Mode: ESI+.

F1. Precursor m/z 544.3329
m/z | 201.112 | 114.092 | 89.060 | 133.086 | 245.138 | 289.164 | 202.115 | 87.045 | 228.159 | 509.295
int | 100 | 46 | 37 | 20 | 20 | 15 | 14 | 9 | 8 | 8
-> Composition C24H50NO12+; not identified further. (p = 0.99). RT = 3.2 min.
Fragment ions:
  87.045 = C4H7O2+
  89.060 = C4H9O2+
  201.112 = C10H17O4+
  228.159 = C12H22NO3+
  245.138 = C12H21O5+
  289.164 = C14H25O6+
  509.295 = C24H45O11+ (H2O + NH3 lost)

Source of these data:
Listed for the study as a whole: Homo sapiens, environmental samples
MS platform: Orbitrap (Q-Exactive)
Preparation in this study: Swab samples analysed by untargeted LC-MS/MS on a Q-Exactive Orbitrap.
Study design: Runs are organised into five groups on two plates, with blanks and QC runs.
Material: swab
Repository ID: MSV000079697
